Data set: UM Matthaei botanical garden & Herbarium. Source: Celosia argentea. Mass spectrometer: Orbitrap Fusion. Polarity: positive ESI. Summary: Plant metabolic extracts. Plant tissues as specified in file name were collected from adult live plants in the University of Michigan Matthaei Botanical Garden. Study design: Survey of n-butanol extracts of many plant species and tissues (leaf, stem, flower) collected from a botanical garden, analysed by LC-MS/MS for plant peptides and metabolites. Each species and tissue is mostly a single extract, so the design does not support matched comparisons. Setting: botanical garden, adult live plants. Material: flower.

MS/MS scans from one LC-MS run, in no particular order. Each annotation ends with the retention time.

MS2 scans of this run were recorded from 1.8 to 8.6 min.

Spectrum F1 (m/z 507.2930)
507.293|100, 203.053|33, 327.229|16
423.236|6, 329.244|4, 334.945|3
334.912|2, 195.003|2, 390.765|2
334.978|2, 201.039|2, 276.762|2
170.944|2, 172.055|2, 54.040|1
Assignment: Likely formula C26H44O8 ([M+Na]+, ion C26H44NaO8+). Class: Prenol lipids. Eluted at 6.1 min.
Assigned peaks: 201.039 C8H9O6+ | 203.053 C6H12NaO6+ | 327.229 C20H32NaO2+ | 423.236 C21H36NaO7+ (C5H8O lost) | 507.293 C26H44NaO8+ (precursor)

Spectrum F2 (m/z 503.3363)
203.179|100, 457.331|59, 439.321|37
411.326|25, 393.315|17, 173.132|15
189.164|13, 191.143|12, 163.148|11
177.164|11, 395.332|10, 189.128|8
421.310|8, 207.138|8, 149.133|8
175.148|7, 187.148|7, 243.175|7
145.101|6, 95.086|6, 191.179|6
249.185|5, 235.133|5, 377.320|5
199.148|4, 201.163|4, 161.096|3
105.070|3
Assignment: Ion formula C30H47O6+; adduct and structure open. Eluted at 5.7 min.
Assigned peaks: 95.086 C7H11+ | 145.101 C11H13+ | 149.133 C11H17+ | 163.148 C12H19+ | 173.132 C13H17+ | 175.148 C13H19+ | 177.164 C13H21+ | 187.148 C14H19+ | 189.128 C13H17O+ | 189.164 C14H21+ | 191.143 C13H19O+ | 191.179 C14H23+ | 199.148 C15H19+ | 203.179 C15H23+ | 207.138 C13H19O2+ | 235.133 C14H19O3+ | 243.175 C17H23O+ | 249.185 C16H25O2+ | 377.320 C28H41+ | 393.315 C28H41O+ | 395.332 C28H43O+ | 411.326 C28H43O2+ (C2H4O4 lost) | 421.310 C29H41O2+ (CH6O4 lost) | 439.321 C29H43O3+ (CH2O2 + H2O lost) | 457.331 C29H45O4+ (CH2O2 lost)

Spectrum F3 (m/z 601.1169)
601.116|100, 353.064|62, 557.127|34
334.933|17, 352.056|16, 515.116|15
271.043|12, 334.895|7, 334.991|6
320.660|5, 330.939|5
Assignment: Likely formula C26H26O15 ([M+Na]+, ion C26H26NaO15+). Class: Flavonoids. Eluted at 5.9 min.
Assigned peaks: 271.043 C9H12NaO8+ | 352.056 C17H13NaO7+• | 353.064 C17H14NaO7+ | 515.116 C23H24NaO12+ (C3H2O3 lost) | 557.127 C25H26NaO13+ (CO2 lost) | 601.116 C26H26NaO15+ (precursor)
Ranked candidates for C26H26O15 [M+Na]+: COc1cc(O)c2c(=O)c(OC3OC(COC(=O)CC(=O)O)C(O)C(O)C3O)c(-c3ccc(O)c(OC)c3)oc2c1 (in silico), p=11% | not listed, p=89%

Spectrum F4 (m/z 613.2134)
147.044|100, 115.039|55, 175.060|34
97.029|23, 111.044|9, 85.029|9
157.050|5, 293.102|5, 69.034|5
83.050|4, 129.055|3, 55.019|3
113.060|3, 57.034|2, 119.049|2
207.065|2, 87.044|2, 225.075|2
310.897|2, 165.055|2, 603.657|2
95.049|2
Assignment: Ion formula C28H37O15+; adduct and structure open. Eluted at 6.4 min.
Assigned peaks: 69.034 C4H5O+ | 83.050 C5H7O+ | 85.029 C4H5O2+ | 97.029 C5H5O2+ | 111.044 C6H7O2+ | 115.039 C5H7O3+ | 147.044 C9H7O2+ | 157.050 C7H9O4+ | 175.060 C7H11O5+ | 293.102 C15H17O6+

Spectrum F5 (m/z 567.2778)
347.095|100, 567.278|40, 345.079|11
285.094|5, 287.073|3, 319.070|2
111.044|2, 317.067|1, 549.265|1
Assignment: Likely formula C27H44O11 ([M+Na]+, ion C27H44NaO11+). Eluted at 5.8 min.
Assigned peaks: 285.094 C11H18NaO7+ | 345.079 C12H18NaO10+ | 347.095 C12H20NaO10+ | 567.278 C27H44NaO11+ (precursor)

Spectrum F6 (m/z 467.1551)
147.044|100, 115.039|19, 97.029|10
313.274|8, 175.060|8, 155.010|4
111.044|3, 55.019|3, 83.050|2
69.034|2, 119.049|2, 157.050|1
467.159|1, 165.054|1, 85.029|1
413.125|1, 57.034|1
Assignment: Ion formula probably C22H27O11+. Eluted at 6.4 min.
Assigned peaks: 97.029 C5H5O2+ | 115.039 C5H7O3+ | 147.044 C9H7O2+ | 175.060 C7H11O5+ | 467.159 C22H27O11+ (precursor)

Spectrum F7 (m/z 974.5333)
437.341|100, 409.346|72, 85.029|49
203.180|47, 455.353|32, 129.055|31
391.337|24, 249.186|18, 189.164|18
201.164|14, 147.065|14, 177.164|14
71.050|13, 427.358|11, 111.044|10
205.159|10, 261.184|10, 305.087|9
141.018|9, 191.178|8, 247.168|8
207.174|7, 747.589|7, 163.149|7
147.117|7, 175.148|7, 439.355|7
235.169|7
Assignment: Likely formula C48H76O19 ([M+NH4]+, ion C48H80NO19+). Class: Prenol lipids. Eluted at 5.9 min.
Assigned peaks: 71.050 C4H7O+ | 85.029 C4H5O2+ | 111.044 C6H7O2+ | 129.055 C6H9O3+ | 141.018 C6H5O4+ | 147.065 C6H11O4+ | 147.117 C11H15+ | 163.149 C12H19+ | 175.148 C13H19+ | 177.164 C13H21+ | 189.164 C14H21+ | 201.164 C15H21+ | 203.180 C15H23+ | 205.159 C14H21O+ | 207.174 C14H23O+ | 235.169 C15H23O2+ | 247.168 C16H23O2+ | 249.186 C16H25O2+ | 305.087 C12H17O9+ | 391.337 C29H43+ | 409.346 C29H45O+ | 427.358 C29H47O2+ | 437.341 C30H45O2+ | 455.353 C30H47O3+
Ranked candidates for C48H76O19 [M+NH4]+: CC1OC(OC2C(O)C(OC3C(O)CC4(C)C(CCC5(C)C4CC=C4C6CC(C)(C)CCC6(C(=O)OC6OC(CO)C(O)C(O)C6O)CCC45C)C3(C)C)OC(C(=O)O)C2O)C(O)C(O)C1O, p=13% | not listed, p=87%

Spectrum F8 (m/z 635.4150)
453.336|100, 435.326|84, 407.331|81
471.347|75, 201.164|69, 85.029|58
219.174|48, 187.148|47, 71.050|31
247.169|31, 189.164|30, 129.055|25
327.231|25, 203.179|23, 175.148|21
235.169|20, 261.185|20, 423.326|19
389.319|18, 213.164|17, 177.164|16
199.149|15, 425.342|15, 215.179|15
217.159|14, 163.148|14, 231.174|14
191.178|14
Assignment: Likely formula C36H58O9 ([M+H]+, ion C36H59O9+). Class: Prenol lipids. Eluted at 6.7 min.
Assigned peaks: 71.050 C4H7O+ | 85.029 C4H5O2+ | 129.055 C6H9O3+ | 163.148 C12H19+ | 175.148 C13H19+ | 177.164 C13H21+ | 187.148 C14H19+ | 189.164 C14H21+ | 199.149 C15H19+ | 201.164 C15H21+ | 203.179 C15H23+ | 213.164 C16H21+ | 215.179 C16H23+ | 217.159 C15H21O+ | 219.174 C15H23O+ | 231.174 C16H23O+ | 235.169 C15H23O2+ | 247.169 C16H23O2+ | 261.185 C17H25O2+ | 327.231 C22H31O2+ | 407.331 C29H43O+ | 423.326 C29H43O2+ | 425.342 C29H45O2+ | 453.336 C30H45O3+ | 471.347 C30H47O4+
Ranked candidates for C36H58O9 [M+H]+: CC1OC(OC2C(O)CC3(C)C(CCC4(C)C3CC=C3C5CC(C)(C)CCC5(C(=O)O)CCC34C)C2(C)CO)C(O)C(O)C1O (in silico), p=11% | not listed, p=89%

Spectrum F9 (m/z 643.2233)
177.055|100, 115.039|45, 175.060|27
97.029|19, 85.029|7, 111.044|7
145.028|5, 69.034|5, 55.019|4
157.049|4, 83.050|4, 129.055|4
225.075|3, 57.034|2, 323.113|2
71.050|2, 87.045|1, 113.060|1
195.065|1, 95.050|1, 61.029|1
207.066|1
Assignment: Ion formula C29H39O16+; adduct and structure open. Class: Cinnamic acids and derivatives. Eluted at 6.5 min.
Assigned peaks: 55.019 C3H3O+ | 69.034 C4H5O+ | 83.050 C5H7O+ | 85.029 C4H5O2+ | 97.029 C5H5O2+ | 111.044 C6H7O2+ | 115.039 C5H7O3+ | 145.028 C9H5O2+ | 157.049 C7H9O4+ | 175.060 C7H11O5+ | 177.055 C10H9O3+

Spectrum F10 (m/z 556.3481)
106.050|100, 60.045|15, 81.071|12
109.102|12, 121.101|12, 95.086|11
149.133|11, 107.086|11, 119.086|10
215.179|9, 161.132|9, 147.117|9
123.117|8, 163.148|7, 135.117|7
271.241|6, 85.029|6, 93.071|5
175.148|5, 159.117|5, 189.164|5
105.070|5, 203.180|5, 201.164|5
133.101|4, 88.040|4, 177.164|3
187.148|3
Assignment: Ion formula C29H50NO9+; adduct and structure open. Eluted at 5.8 min.
Assigned peaks: 60.045 C2H6NO+ | 81.071 C6H9+ | 85.029 C4H5O2+ | 93.071 C7H9+ | 95.086 C7H11+ | 105.070 C8H9+ | 106.050 C3H8NO3+ | 107.086 C8H11+ | 109.102 C8H13+ | 119.086 C9H11+ | 121.101 C9H13+ | 123.117 C9H15+ | 133.101 C10H13+ | 135.117 C10H15+ | 147.117 C11H15+ | 149.133 C11H17+ | 159.117 C12H15+ | 161.132 C12H17+ | 163.148 C12H19+ | 175.148 C13H19+ | 189.164 C14H21+ | 201.164 C15H21+ | 203.180 C15H23+ | 215.179 C16H23+

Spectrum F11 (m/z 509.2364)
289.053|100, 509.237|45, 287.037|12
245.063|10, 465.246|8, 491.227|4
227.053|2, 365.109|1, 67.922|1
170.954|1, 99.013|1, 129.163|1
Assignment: Likely formula C24H38O10 ([M+Na]+, ion C24H38NaO10+). Eluted at 5.9 min.
Assigned peaks: 245.063 C8H14NaO7+ | 287.037 C9H12NaO9+ | 289.053 C9H14NaO9+ | 465.246 C23H38NaO8+ (CO2 lost) | 491.227 C24H36NaO9+ (H2O lost) | 509.237 C24H38NaO10+ (precursor)

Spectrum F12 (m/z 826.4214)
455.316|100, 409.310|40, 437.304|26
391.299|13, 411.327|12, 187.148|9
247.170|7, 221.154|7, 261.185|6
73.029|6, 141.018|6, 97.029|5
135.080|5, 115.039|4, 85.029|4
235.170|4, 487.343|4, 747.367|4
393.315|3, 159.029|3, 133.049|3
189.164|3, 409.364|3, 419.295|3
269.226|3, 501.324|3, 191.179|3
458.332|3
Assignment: Likely formula C41H60O16 ([M+NH4]+, ion C41H64NO16+). Eluted at 6.7 min.
Assigned peaks: 73.029 C3H5O2+ | 97.029 C5H5O2+ | 115.039 C5H7O3+ | 135.080 C9H11O+ | 141.018 C6H5O4+ | 187.148 C14H19+ | 221.154 C14H21O2+ | 247.170 C16H23O2+ | 261.185 C17H25O2+ | 391.299 C28H39O+ | 409.310 C28H41O2+ | 411.327 C28H43O2+ | 437.304 C29H41O3+ | 455.316 C29H43O4+

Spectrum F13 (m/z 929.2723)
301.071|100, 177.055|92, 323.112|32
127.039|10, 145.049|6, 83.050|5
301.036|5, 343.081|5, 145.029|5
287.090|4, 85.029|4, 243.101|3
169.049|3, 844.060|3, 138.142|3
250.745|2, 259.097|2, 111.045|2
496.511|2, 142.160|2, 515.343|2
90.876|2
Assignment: Ion formula C44H49O22+; adduct and structure open. Class: Flavonoids. Eluted at 6.2 min.
Assigned peaks: 83.050 C5H7O+ | 127.039 C6H7O3+ | 145.029 C9H5O2+ | 145.049 C6H9O4+ | 177.055 C10H9O3+ | 301.071 C16H13O6+ | 323.112 C16H19O7+ | 343.081 C18H15O7+

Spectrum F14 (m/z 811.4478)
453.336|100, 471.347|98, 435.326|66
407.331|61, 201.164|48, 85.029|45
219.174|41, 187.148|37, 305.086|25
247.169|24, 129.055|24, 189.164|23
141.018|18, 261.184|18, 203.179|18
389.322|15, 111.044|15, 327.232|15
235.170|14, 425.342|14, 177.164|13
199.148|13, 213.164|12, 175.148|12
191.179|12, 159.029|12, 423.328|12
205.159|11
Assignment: Likely formula C42H66O15 ([M+H]+, ion C42H67O15+). Class: Prenol lipids. Eluted at 6.7 min.
Assigned peaks: 85.029 C4H5O2+ | 111.044 C6H7O2+ | 129.055 C6H9O3+ | 141.018 C6H5O4+ | 159.029 C6H7O5+ | 175.148 C13H19+ | 177.164 C13H21+ | 187.148 C14H19+ | 189.164 C14H21+ | 191.179 C14H23+ | 199.148 C15H19+ | 201.164 C15H21+ | 203.179 C15H23+ | 205.159 C14H21O+ | 213.164 C16H21+ | 219.174 C15H23O+ | 235.170 C15H23O2+ | 247.169 C16H23O2+ | 261.184 C17H25O2+ | 305.086 C12H17O9+ | 327.232 C22H31O2+ | 389.322 C29H41+ | 407.331 C29H43O+ | 423.328 C29H43O2+ | 425.342 C29H45O2+ | 435.326 C30H43O2+ | 453.336 C30H45O3+ | 471.347 C30H47O4+

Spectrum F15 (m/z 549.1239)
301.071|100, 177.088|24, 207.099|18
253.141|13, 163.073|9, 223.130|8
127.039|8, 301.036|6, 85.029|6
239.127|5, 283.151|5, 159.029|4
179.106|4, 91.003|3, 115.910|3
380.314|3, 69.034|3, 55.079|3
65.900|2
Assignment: Likely formula C25H24O14 ([M+H]+, ion C25H25O14+). Eluted at 6.3 min.
Assigned peaks: 85.029 C4H5O2+ | 127.039 C6H7O3+ | 159.029 C6H7O5+ | 301.071 C16H13O6+
